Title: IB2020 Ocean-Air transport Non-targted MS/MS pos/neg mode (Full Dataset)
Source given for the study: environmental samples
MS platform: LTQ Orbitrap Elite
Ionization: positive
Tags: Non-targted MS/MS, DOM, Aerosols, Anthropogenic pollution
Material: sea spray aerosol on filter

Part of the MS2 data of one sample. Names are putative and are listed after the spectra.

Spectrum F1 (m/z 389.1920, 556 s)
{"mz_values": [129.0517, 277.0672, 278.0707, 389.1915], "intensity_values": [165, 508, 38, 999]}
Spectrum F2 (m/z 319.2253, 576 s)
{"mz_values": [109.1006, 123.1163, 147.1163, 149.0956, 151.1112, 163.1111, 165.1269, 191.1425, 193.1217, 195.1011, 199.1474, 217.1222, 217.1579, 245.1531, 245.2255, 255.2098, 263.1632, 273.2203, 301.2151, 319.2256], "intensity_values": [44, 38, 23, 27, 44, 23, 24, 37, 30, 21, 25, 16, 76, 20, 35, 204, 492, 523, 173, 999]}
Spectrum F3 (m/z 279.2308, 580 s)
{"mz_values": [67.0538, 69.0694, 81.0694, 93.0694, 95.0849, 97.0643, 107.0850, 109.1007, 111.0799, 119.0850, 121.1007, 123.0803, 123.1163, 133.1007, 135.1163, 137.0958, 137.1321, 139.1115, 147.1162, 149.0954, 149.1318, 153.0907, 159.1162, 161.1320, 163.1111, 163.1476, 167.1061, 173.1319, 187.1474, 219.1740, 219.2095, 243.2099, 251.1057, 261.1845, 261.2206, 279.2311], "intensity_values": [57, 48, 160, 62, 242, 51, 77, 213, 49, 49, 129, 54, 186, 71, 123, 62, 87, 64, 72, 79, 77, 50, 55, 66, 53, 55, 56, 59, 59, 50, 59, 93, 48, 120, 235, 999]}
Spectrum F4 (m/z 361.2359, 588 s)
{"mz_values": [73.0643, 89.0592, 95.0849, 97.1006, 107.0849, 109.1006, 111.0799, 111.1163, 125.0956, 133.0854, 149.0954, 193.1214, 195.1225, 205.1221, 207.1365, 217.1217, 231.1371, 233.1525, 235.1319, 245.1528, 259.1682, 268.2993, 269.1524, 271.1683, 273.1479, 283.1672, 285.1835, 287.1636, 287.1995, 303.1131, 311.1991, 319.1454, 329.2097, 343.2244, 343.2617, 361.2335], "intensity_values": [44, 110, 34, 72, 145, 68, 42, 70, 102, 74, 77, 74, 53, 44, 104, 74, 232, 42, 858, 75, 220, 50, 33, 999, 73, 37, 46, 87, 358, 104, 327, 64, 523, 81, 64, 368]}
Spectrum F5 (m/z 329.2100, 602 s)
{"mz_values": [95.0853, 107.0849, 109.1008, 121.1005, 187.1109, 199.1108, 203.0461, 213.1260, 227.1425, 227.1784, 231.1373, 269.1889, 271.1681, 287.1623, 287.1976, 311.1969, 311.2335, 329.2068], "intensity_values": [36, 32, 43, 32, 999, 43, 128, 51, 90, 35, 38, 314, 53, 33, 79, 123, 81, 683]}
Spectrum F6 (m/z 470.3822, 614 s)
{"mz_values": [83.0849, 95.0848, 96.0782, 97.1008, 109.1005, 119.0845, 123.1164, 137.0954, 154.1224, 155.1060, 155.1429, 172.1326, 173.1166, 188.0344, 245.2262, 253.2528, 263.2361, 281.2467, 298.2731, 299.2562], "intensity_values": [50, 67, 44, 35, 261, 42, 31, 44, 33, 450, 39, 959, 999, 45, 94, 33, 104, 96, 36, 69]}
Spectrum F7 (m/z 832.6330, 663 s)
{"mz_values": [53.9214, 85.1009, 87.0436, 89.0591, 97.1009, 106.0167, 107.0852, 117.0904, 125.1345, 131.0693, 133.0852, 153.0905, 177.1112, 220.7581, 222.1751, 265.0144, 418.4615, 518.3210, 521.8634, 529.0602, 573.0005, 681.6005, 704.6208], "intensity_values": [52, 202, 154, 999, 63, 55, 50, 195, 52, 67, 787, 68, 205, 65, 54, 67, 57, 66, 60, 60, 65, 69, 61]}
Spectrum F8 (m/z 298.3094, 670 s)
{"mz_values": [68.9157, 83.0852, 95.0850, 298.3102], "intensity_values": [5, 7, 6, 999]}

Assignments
F1 (389.1920): Ion formula C20H30NaO6+; adduct and structure open.
Peak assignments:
  129.0517 C4H10NaO3+
  277.0672 C12H14NaO6+ (C8H16 lost)
  389.1915 C20H30NaO6+ precursor
F2 (319.2253): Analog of 7-oxo-13-epi-pimara-8,15-dien-18-oic acid (C=CC1(C)CCC2=C(C1)C(=O)CC1C(C)(C(=O)O)CCCC21C); mass difference +2.0157, +H2. Formula C20H30O3, [M+H]+. The formula is firmer than the structure.
Peak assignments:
  109.1006 C8H13+
  123.1163 C9H15+ (C11H16O3 lost)
  147.1163 C11H15+ (C9H16O3 lost)
  149.0956 C10H13O+ (C10H18O2 lost)
  151.1112 C10H15O+ (C10H16O2 lost)
  163.1111 C11H15O+ (C9H16O2 lost)
  165.1269 C11H17O+ (C9H14O2 lost)
  191.1425 C13H19O+ (C7H12O2 lost)
  199.1474 C15H19+ (C5H12O3 lost)
  217.1222 C14H17O2+ (C6H14O lost)
  217.1579 C15H21O+ (C5H10O2 lost)
  245.1531 C16H21O2+ (C4H10O lost)
  245.2255 C18H29+ (C2H2O3 lost)
  255.2098 C19H27+ (CH2O2 + H2O lost)
  263.1632 C16H23O3+ (C4H8 lost)
  273.2203 C19H29O+ (CH2O2 lost)
  301.2151 C20H29O2+ (H2O lost)
  319.2256 C20H31O3+ precursor
F3 (279.2308): Level 3: C18H30O2 | [M+H]+ | FA 18:3 or isomer. The chain is known only by its carbons and double bonds.
Peak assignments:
  67.0538 C5H7+
  69.0694 C5H9+
  81.0694 C6H9+ (C12H22O2 lost)
  93.0694 C7H9+ (C11H22O2 lost)
  95.0849 C7H11+ (C11H20O2 lost)
  97.0643 C6H9O+ (C12H22O lost)
  107.0850 C8H11+ (C10H20O2 lost)
  109.1007 C8H13+ (C10H18O2 lost)
  119.0850 C9H11+ (C9H20O2 lost)
  121.1007 C9H13+ (C9H18O2 lost)
  123.0803 C8H11O+ (C10H20O lost)
  123.1163 C9H15+ (C9H16O2 lost)
  133.1007 C10H13+ (C8H18O2 lost)
  135.1163 C10H15+ (C8H16O2 lost)
  137.0958 C9H13O+ (C9H18O lost)
  137.1321 C10H17+ (C8H14O2 lost)
  147.1162 C11H15+ (C7H16O2 lost)
  149.0954 C10H13O+ (C8H18O lost)
  149.1318 C11H17+ (C7H14O2 lost)
  161.1320 C12H17+ (C6H14O2 lost)
  163.1111 C11H15O+ (C7H16O lost)
  163.1476 C12H19+ (C6H12O2 lost)
  167.1061 C10H15O2+ (C8H16 lost)
  243.2099 C18H27+ (2 H2O lost)
  261.2206 C18H29O+ (H2O lost)
  279.2311 C18H31O2+ precursor
F4 (361.2359): Ion formula C22H33O4+; adduct and structure open. Estimated probability 1.00.
Peak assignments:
  73.0643 C4H9O+
  97.1006 C7H13+
  107.0849 C8H11+
  109.1006 C8H13+
  111.0799 C7H11O+
  111.1163 C8H15+
  125.0956 C8H13O+
  149.0954 C10H13O+
  193.1214 C12H17O2+ (C10H16O2 lost)
  205.1221 C13H17O2+ (C9H16O2 lost)
  207.1365 C13H19O2+ (C9H14O2 lost)
  217.1217 C14H17O2+ (C8H16O2 lost)
  231.1371 C15H19O2+ (C7H14O2 lost)
  233.1525 C15H21O2+ (C7H12O2 lost)
  235.1319 C14H19O3+ (C8H14O lost)
  245.1528 C16H21O2+ (C6H12O2 lost)
  259.1682 C17H23O2+ (C5H10O2 lost)
  271.1683 C18H23O2+ (C4H10O2 lost)
  273.1479 C17H21O3+ (C5H12O lost)
  285.1835 C19H25O2+ (C3H8O2 lost)
  287.1636 C18H23O3+ (C4H10O lost)
  287.1995 C19H27O2+ (C3H6O2 lost)
  311.1991 C21H27O2+ (CH6O2 lost)
  329.2097 C21H29O3+ (CH4O lost)
  343.2244 C22H31O3+ (H2O lost)
  361.2335 C22H33O4+ precursor
F5 (329.2100): No confident match or formula.
F6 (470.3822): Ion formula C27H52NO5+; adduct and structure open. Estimated probability 0.94.
Peak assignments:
  83.0849 C6H11+
  95.0848 C7H11+
  109.1005 C8H13+
  119.0845 C9H11+
  137.0954 C9H13O+
  155.1060 C9H15O2+
  172.1326 C9H18NO2+
  173.1166 C9H17O3+
  245.2262 C18H29+
  263.2361 C18H31O+
  281.2467 C18H33O2+ (C9H19NO3 lost)
  299.2562 C18H35O3+ (C9H17NO2 lost)
F7 (832.6330): Likely formula C42H86O14 ([M+NH4]+, ion C42H90NO14+).
Peak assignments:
  85.1009 C6H13+
  87.0436 C4H7O2+
  89.0591 C4H9O2+
  97.1009 C7H13+
  107.0852 C8H11+
  117.0904 C6H13O2+
  131.0693 C6H11O3+
  133.0852 C6H13O3+
  153.0905 C9H13O2+
  177.1112 C8H17O4+
Possible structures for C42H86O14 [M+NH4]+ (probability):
  CCCCCCCCCCCCCCCCOCCOCCOCCOCCOCCOCCOCCOCCOCCOCCOCCOCCOCCO 0.30
  not listed 0.70
F8 (298.3094): Ion formula C19H40NO+; adduct and structure open. Estimated probability 0.95.
Peak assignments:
  83.0852 C6H11+
  95.0850 C7H11+
  298.3102 C19H40NO+ precursor
